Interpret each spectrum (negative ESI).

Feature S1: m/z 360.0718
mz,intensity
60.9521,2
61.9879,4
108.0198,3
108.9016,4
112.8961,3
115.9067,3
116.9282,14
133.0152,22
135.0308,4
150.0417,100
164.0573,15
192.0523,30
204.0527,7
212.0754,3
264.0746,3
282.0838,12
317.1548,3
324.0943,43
C12H15ClN5O6-; most likely C12H15N5O6 as [M+Cl]-. No structure assigned. Elutes at 166 s. CE 35.
Assigned peaks: 135.0308 C5H3N4O-; 150.0417 C5H4N5O-; 164.0573 C6H6N5O-; 192.0523 C7H6N5O2-; 204.0527 C8H6N5O2-; 282.0838 C10H12N5O5-; 324.0943 C12H14N5O6-
Candidates for C12H15N5O6 [M+Cl]-, with the chance of each: CC(=O)OCC1OC(n2cnc3c(=O)[nH]c(N)nc32)C(O)C1O, p=18%; CC(=O)Nc1nc2c(ncn2C2OC(CO)C(O)C2O)c(=O)[nH]1, p=6%; other, p=76%

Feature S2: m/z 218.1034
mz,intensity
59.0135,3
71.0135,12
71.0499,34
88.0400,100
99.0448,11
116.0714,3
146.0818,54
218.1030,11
Neutral formula C9H17NO5 ([M-H]-); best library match pantothenic acid, SMILES CC(C)(CO)C(O)C(=O)NCCC(=O)O. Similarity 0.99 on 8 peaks. Elutes at 167 s. CE 35.
Assigned peaks: 59.0135 C2H3O2- acetate or sugar cross-ring ion; 71.0135 C3H3O2-; 71.0499 C4H7O- (piece *C(C)(C)CO); 88.0400 C3H6NO2-; 99.0448 C5H7O2-; 116.0714 C5H10NO2-; 146.0818 C6H12NO3- (piece *NC(=O)C(O)C(C)(C)CO); 218.1030 C9H16NO5- (precursor)

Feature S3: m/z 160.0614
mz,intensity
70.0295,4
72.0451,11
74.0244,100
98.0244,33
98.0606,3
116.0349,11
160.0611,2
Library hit: O=C(C)NC(C(=O)O)C(C)O; C6H11NO4; [M-H]-. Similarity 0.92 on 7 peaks. Elutes at 169 s. CE 35.
Assigned peaks: 70.0295 C3H4NO-; 72.0451 C3H6NO-; 74.0244 C2H4NO2- glycinate; 98.0244 C4H4NO2-; 116.0349 C4H6NO3-; 160.0611 C6H10NO4- (precursor)

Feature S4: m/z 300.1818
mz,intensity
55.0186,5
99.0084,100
C15H26NO5-; most likely C15H27NO5 as [M-H]-. No structure assigned. Elutes at 169 s. CE 35.
Assigned peaks: 55.0186 C3H3O-; 99.0084 C4H3O3-

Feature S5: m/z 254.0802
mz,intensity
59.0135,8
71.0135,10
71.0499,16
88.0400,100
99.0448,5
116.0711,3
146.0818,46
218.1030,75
[M+Cl]- of C9H17NO5: pantothenic acid, CC(C)(CO)C(O)C(=O)NCCC(=O)O. Elutes at 169 s. CE 35.
Assigned peaks: 59.0135 C2H3O2- acetate or sugar cross-ring ion; 71.0135 C3H3O2-; 71.0499 C4H7O- (piece *C(C)(C)CO); 88.0400 C3H6NO2-; 99.0448 C5H7O2-; 146.0818 C6H12NO3- (piece *NC(=O)C(O)C(C)(C)CO); 218.1030 C9H16NO5-
Candidates for C9H17NO5 [M+Cl]-, with the chance of each: pantothenic acid, CC(C)(CO)C(O)C(=O)NCCC(=O)O, p=97%; other, p=3%

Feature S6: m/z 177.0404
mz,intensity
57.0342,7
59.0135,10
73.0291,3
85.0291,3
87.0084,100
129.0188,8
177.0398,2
[M-H]- of 2-keto-3-deoxy-d-gluconic acid (C6H10O6); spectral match. OCC(O)C(O)CC(=O)C(=O)O. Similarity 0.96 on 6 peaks. Elutes at 170 s. CE 35.
Assigned peaks: 57.0342 C3H5O-; 59.0135 C2H3O2- acetate or sugar cross-ring ion; 73.0291 C3H5O2-; 85.0291 C4H5O2-; 87.0084 C3H3O3-; 129.0188 C5H5O4-; 177.0398 C6H9O6- (precursor)

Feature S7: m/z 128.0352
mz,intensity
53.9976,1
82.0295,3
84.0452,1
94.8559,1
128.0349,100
The ion is C5H6NO3-. Elutes at 171 s. CE 35.
Assigned peaks: 53.9976 C2NO-; 82.0295 C4H4NO-; 84.0452 C4H6NO-; 128.0349 C5H6NO3- (precursor)

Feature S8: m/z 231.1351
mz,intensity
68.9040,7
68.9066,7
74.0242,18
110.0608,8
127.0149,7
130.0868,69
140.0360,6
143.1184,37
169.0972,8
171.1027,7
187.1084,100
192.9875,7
C10H19N2O4-; most likely C10H20N2O4 as [M-H]-. No structure assigned. Elutes at 171 s. CE 35.
Assigned peaks: 74.0242 C2H4NO2-; 110.0608 C6H8NO-; 127.0149 C4H3N2O3-; 130.0868 C6H12NO2-; 143.1184 C7H15N2O-; 169.0972 C8H13N2O2-; 171.1027 C9H15O3-; 187.1084 C8H15N2O3-
Candidates for C10H20N2O4 [M-H]-, with the chance of each: Threonylleucine, CC(C)CC(NC(=O)C(N)C(C)O)C(=O)O, p=30%; Thr-Ile, CCC(C)C(NC(=O)C(N)C(C)O)C(=O)O, p=20%; other, p=50%

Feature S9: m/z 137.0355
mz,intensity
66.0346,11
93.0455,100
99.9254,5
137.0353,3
C6H5N2O2-; most likely C6H6N2O2 as [M-H]-. No structure assigned. Elutes at 172 s. CE 35.
Assigned peaks: 66.0346 C4H4N-; 93.0455 C5H5N2-; 137.0353 C6H5N2O2- (precursor)
Candidates for C6H6N2O2 [M-H]-, with the chance of each: 2-aminonicotinic acid, Nc1ncccc1C(=O)O, p=25%; Urocanic acid, O=C(O)C=Cc1cnc[nH]1, p=11%; 6-aminonicotinic acid, Nc1ccc(C(=O)O)cn1, p=5%; other, p=59%

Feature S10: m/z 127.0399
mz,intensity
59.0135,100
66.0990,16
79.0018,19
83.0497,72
The ion is C6H7O3-. Elutes at 172 s. CE 35.
Assigned peaks: 59.0135 C2H3O2-; 83.0497 C5H7O-

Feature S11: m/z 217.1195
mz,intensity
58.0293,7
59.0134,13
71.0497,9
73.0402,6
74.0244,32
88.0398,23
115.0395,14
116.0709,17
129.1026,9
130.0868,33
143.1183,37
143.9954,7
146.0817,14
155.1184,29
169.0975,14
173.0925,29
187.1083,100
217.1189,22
C9H17N2O4-; most likely C9H18N2O4 as [M-H]-. No structure assigned. Elutes at 173 s. CE 35.
Assigned peaks: 58.0293 C2H4NO-; 59.0134 C2H3O2-; 71.0497 C4H7O-; 73.0402 C2H5N2O-; 74.0244 C2H4NO2-; 88.0398 C3H6NO2-; 115.0395 C5H7O3-; 116.0709 C5H10NO2-; 129.1026 C6H13N2O-; 130.0868 C6H12NO2-; 143.1183 C7H15N2O-; 146.0817 C6H12NO3-; 155.1184 C8H15N2O-; 169.0975 C8H13N2O2-; 173.0925 C7H13N2O3-; 187.1083 C8H15N2O3-; 217.1189 C9H17N2O4- (precursor)
Candidates for C9H18N2O4 [M-H]-, with the chance of each: Leu-Ser, CC(C)CC(N)C(=O)NC(CO)C(=O)O, p=16%; isoleucylserine, CCC(C)C(N)C(=O)NC(CO)C(=O)O, p=11%; other, p=73%

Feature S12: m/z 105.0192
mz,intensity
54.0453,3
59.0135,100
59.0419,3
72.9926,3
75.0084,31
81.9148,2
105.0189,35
The ion is C3H5O4-. Elutes at 173 s. CE 35.
Assigned peaks: 59.0135 C2H3O2-; 75.0084 C2H3O3-; 105.0189 C3H5O4- (precursor)

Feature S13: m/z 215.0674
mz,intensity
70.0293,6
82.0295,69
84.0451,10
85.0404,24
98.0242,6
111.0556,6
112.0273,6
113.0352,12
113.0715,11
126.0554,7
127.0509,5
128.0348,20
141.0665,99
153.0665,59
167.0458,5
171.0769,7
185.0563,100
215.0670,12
The ion is C8H11N2O5-. Elutes at 174 s. CE 35.
Assigned peaks: 70.0293 C3H4NO-; 82.0295 C4H4NO-; 84.0451 C4H6NO-; 85.0404 C3H5N2O-; 98.0242 C4H4NO2-; 111.0556 C5H7N2O-; 113.0352 C4H5N2O2-; 113.0715 C5H9N2O-; 126.0554 C6H8NO2-; 127.0509 C5H7N2O2-; 128.0348 C5H6NO3-; 141.0665 C6H9N2O2-; 153.0665 C7H9N2O2-; 167.0458 C7H7N2O3-; 171.0769 C7H11N2O3-; 185.0563 C7H9N2O4-; 215.0670 C8H11N2O5- (precursor)

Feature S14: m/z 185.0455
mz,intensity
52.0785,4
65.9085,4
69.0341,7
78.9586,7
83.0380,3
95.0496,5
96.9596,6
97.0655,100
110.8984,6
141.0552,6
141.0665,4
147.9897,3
C8H9O5-; most likely C8H10O5 as [M-H]-. No structure assigned. Elutes at 174 s. CE 35.
Assigned peaks: 69.0341 C4H5O-; 95.0496 C6H7O-; 97.0655 C6H9O-; 141.0552 C7H9O3-
Candidates for C8H10O5 [M-H]-, with the chance of each: 3-(2-hydroxy-4-methyl-5-oxo-2H-furan-3-yl)propanoic acid, CC1=C(CCC(=O)O)C(O)OC1=O, p=10%; other, p=90%

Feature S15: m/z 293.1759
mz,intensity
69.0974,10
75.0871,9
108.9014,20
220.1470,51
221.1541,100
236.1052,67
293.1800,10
The ion is C17H25O4-. Elutes at 185 s. CE 35.
Assigned peaks: 220.1470 C14H20O2-•; 221.1541 C14H21O2-; 236.1052 C13H16O4-•

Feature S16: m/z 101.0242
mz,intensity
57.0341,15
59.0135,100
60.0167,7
The ion is C4H5O3-. Elutes at 199 s. CE 35.
Assigned peaks: 57.0341 C3H5O-; 59.0135 C2H3O2-

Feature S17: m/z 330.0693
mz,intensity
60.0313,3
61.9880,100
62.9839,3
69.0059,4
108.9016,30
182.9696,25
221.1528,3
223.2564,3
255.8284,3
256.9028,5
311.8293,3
Not annotated. Elutes at 216 s. CE 35.

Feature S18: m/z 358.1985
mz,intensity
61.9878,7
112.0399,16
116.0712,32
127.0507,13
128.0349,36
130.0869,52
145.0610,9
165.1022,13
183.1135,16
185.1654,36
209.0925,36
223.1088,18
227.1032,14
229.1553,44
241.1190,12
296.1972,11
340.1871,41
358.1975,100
The ion is C16H28N3O6-. Elutes at 216 s. CE 35.
Assigned peaks: 112.0399 C5H6NO2-; 116.0712 C5H10NO2-; 127.0507 C5H7N2O2-; 128.0349 C5H6NO3-; 130.0869 C6H12NO2-; 145.0610 C5H9N2O3-; 165.1022 C9H13N2O-; 183.1135 C9H15N2O2-; 185.1654 C10H21N2O-; 209.0925 C10H13N2O3-; 223.1088 C11H15N2O3-; 227.1032 C10H15N2O4-; 229.1553 C11H21N2O3-; 241.1190 C11H17N2O4-; 296.1972 C15H26N3O3-; 340.1871 C16H26N3O5-; 358.1975 C16H28N3O6- (precursor)

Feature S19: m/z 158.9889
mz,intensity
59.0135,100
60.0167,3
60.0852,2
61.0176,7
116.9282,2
Not annotated. Elutes at 223 s. CE 35.

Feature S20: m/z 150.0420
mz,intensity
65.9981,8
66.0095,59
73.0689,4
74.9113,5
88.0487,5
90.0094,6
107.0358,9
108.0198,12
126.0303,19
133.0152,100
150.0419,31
Level 2: guanine | C5H5N5O | [M-H]- | Nc1nc2nc[nH]c2c(=O)[nH]1. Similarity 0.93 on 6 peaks. Elutes at 229 s. CE 35.
Assigned peaks: 90.0094 C4N3-; 107.0358 C4H3N4-; 108.0198 C4H2N3O-; 150.0419 C5H4N5O- (precursor)

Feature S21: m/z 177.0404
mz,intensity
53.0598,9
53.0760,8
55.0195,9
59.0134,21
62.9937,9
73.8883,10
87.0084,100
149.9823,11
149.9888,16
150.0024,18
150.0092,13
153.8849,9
The ion is C6H9O6-. Elutes at 232 s. CE 35.
Assigned peaks: 55.0195 C3H3O-; 59.0134 C2H3O2-; 87.0084 C3H3O3-
Candidates for C6H10O6 [M-H]-, with the chance of each: 2,4-dihydroxy-5-(hydroxymethyl)oxolane-2-carboxylic acid, O=C(O)C1(O)CC(O)C(CO)O1, p=5%; Glucosone, O=CC(=O)C(O)C(O)C(O)CO, p=5%; 2-keto-3-deoxy-d-gluconic acid, O=C(O)C(=O)CC(O)C(O)CO, p=4%; other, p=86%

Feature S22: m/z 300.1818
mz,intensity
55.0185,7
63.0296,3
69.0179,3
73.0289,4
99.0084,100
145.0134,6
C15H26NO5-; most likely C15H27NO5 as [M-H]-. No structure assigned. Elutes at 233 s. CE 35.
Assigned peaks: 55.0185 C3H3O-; 73.0289 C3H5O2-; 99.0084 C4H3O3-; 145.0134 C5H5O5-

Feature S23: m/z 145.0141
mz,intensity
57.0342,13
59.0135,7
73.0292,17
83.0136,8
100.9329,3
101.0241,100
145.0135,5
The ion is C5H5O5-. Elutes at 234 s. CE 35.
Assigned peaks: 57.0342 C3H5O-; 59.0135 C2H3O2-; 73.0292 C3H5O2-; 83.0136 C4H3O2-; 101.0241 C4H5O3-; 145.0135 C5H5O5- (precursor)

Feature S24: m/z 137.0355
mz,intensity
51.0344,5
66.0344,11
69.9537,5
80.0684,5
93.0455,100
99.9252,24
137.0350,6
C6H5N2O2-; most likely C6H6N2O2 as [M-H]-. No structure assigned. Elutes at 242 s. CE 35.
Assigned peaks: 66.0344 C4H4N-; 93.0455 C5H5N2-; 137.0350 C6H5N2O2- (precursor)
Candidates for C6H6N2O2 [M-H]-, with the chance of each: Urocanic acid, O=C(O)C=Cc1cnc[nH]1, p=26%; 2-aminonicotinic acid, Nc1ncccc1C(=O)O, p=8%; 6-aminonicotinic acid, Nc1ccc(C(=O)O)cn1, p=3%; other, p=63%

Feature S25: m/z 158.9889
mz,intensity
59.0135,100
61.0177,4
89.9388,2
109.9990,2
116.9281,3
Unassigned. Elutes at 260 s. CE 35.

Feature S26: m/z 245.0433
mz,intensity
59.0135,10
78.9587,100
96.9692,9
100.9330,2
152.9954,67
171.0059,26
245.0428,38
The ion is C6H14O8P-. Elutes at 264 s. CE 35.
Assigned peaks: 59.0135 C2H3O2-; 78.9587 O3P-; 96.9692 H2O4P-; 152.9954 C3H6O5P-; 171.0059 C3H8O6P-; 245.0428 C6H14O8P- (precursor)

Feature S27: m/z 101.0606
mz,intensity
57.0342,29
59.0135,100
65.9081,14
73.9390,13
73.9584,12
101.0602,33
The ion is C5H9O2-. Elutes at 265 s. CE 35.
Assigned peaks: 57.0342 C3H5O-; 59.0135 C2H3O2-; 101.0602 C5H9O2- (precursor)

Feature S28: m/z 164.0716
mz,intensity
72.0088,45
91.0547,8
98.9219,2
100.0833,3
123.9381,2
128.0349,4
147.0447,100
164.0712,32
[M-H]- of C9H11NO2: Phenylalanine, NC(Cc1ccccc1)C(=O)O. Elutes at 276 s. CE 35.
Assigned peaks: 72.0088 C2H2NO2-; 91.0547 C7H7- (piece *Cc1ccccc1); 147.0447 C9H7O2-; 164.0712 C9H10NO2- (precursor)
Candidates for C9H11NO2 [M-H]-, with the chance of each: Phenylalanine, NC(Cc1ccccc1)C(=O)O, p=97%; other, p=3%

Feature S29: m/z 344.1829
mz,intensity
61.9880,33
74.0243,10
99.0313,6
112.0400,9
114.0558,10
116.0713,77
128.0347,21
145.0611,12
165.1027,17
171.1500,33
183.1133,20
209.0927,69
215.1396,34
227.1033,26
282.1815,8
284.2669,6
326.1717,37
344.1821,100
The ion is C15H26N3O6-. Elutes at 295 s. CE 35.
Assigned peaks: 74.0243 C2H4NO2-; 112.0400 C5H6NO2-; 114.0558 C5H8NO2-; 116.0713 C5H10NO2-; 128.0347 C5H6NO3-; 145.0611 C5H9N2O3-; 165.1027 C9H13N2O-; 171.1500 C9H19N2O-; 183.1133 C9H15N2O2-; 209.0927 C10H13N2O3-; 215.1396 C10H19N2O3-; 227.1033 C10H15N2O4-; 282.1815 C14H24N3O3-; 326.1717 C15H24N3O5-; 344.1821 C15H26N3O6- (precursor)

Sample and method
Sample origin: Vibrio cholerae
Mass spectrometer: Thermo Fusion Orbitrap
Genotype: wild type
Method: hilic neg
Strain: N16961 background
Material: bacterial cells
This injection: sample source: Bacterial origin
Study: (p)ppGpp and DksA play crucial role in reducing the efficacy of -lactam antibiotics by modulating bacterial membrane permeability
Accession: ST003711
